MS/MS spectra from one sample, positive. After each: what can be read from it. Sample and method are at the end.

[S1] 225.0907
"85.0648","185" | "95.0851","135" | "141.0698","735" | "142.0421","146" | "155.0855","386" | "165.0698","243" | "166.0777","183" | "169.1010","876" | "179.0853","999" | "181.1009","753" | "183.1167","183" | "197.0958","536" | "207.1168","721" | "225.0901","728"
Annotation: The ion is C15H13O2+. Confidence 0.99. RT 4.6 min.
Assigned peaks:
- 141.0698 C11H9+
- 142.0421 C10H6O+•
- 155.0855 C12H11+
- 165.0698 C13H9+
- 166.0777 C13H10+•
- 169.1010 C13H13+
- 179.0853 C14H11+
- 181.1009 C14H13+
- 197.0958 C14H13O+
- 225.0901 C15H13O2+ precursor

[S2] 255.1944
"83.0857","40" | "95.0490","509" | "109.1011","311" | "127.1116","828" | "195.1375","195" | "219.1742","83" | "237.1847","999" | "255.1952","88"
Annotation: The ion is C15H27O3+. Confidence 0.99. RT 4.6 min.
Assigned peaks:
- 83.0857 C6H11+
- 95.0490 C6H7O+
- 109.1011 C8H13+
- 127.1116 C8H15O+
- 195.1375 C12H19O2+
- 219.1742 C15H23O+
- 237.1847 C15H25O2+
- 255.1952 C15H27O3+ precursor

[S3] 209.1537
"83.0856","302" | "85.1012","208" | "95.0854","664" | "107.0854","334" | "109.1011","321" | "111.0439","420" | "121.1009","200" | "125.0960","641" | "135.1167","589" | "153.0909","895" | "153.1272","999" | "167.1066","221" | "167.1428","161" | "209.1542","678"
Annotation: The ion is C13H21O2+. Confidence 0.99. RT 4.6 min.
Assigned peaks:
- 83.0856 C6H11+
- 85.1012 C6H13+
- 95.0854 C7H11+
- 107.0854 C8H11+
- 109.1011 C8H13+
- 111.0439 C6H7O2+
- 121.1009 C9H13+
- 125.0960 C8H13O+
- 135.1167 C10H15+
- 153.0909 C9H13O2+
- 153.1272 C10H17O+
- 167.1066 C10H15O2+
- 167.1428 C11H19O+
- 209.1542 C13H21O2+ precursor

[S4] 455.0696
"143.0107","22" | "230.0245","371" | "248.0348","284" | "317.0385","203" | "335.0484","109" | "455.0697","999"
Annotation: Likely formula C20H20N2O5S2 ([M+Na]+, ion C20H20N2NaO5S2+). This ion alone may not settle the call. Confidence 0.92. RT 4.5 min.
Assigned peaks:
- 143.0107 C7H4NaO2+
- 455.0697 C20H20N2NaO5S2+ precursor

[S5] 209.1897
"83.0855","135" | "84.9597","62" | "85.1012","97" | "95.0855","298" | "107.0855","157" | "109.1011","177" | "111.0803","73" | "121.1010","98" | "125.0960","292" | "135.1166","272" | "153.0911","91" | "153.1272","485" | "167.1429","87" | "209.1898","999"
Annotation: The ion is C14H25O+. Confidence 1.00. RT 4.6 min.
Assigned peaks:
- 83.0855 C6H11+
- 85.1012 C6H13+
- 95.0855 C7H11+
- 107.0855 C8H11+
- 109.1011 C8H13+
- 111.0803 C7H11O+
- 121.1010 C9H13+
- 125.0960 C8H13O+
- 135.1166 C10H15+
- 153.1272 C10H17O+
- 167.1429 C11H19O+
- 209.1898 C14H25O+ precursor

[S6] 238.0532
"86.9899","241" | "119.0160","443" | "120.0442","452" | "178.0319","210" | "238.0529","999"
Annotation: Likely formula C11H11NO3S ([M+H]+, ion C11H12NO3S+). Confidence 1.00. RT 4.6 min.
Assigned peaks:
- 86.9899 C3H3OS+
- 119.0160 C4H7O2S+
- 120.0442 C7H6NO+
- 178.0319 C9H8NOS+
- 238.0529 C11H12NO3S+ precursor
Chance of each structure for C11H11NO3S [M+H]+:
- 0.46 COC(=O)C1CSC(c2ccccc2O)=N1
- 0.54 not listed

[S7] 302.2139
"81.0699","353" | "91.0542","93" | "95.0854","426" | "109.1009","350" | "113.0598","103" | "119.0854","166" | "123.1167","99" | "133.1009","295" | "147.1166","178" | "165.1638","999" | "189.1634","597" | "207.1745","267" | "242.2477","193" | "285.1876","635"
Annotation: The ion is C16H32NO2S+. Confidence 0.97. RT 4.5 min.
Assigned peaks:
- 81.0699 C6H9+
- 91.0542 C7H7+
- 95.0854 C7H11+
- 109.1009 C8H13+
- 113.0598 C6H9O2+
- 119.0854 C9H11+
- 123.1167 C9H15+
- 133.1009 C10H13+
- 147.1166 C11H15+
- 165.1638 C12H21+
- 189.1634 C14H21+
- 207.1745 C14H23O+
- 242.2477 C15H32NO+
- 285.1876 C16H29O2S+

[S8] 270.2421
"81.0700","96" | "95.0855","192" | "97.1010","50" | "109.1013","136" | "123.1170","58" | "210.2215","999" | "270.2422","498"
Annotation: Likely formula C16H31NO2 ([M+H]+, ion C16H32NO2+). Confidence 0.85. RT 4.6 min.
Assigned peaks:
- 81.0700 C6H9+
- 95.0855 C7H11+
- 97.1010 C7H13+
- 109.1013 C8H13+
- 123.1170 C9H15+
- 210.2215 C14H28N+
- 270.2422 C16H32NO2+ precursor

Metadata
Species: Pseudomonas
MS platform: Q Exactive
Preparation in this study: Crude Pseudomonas extract fractionated by SPE (20-100%) and numbered chromatographic fractions; LC-MS/MS on a Q Exactive.
This injection: fraction: 11
Project: Fractions Pseudomonas
Keywords: Bioactivity guided fractionation
Repository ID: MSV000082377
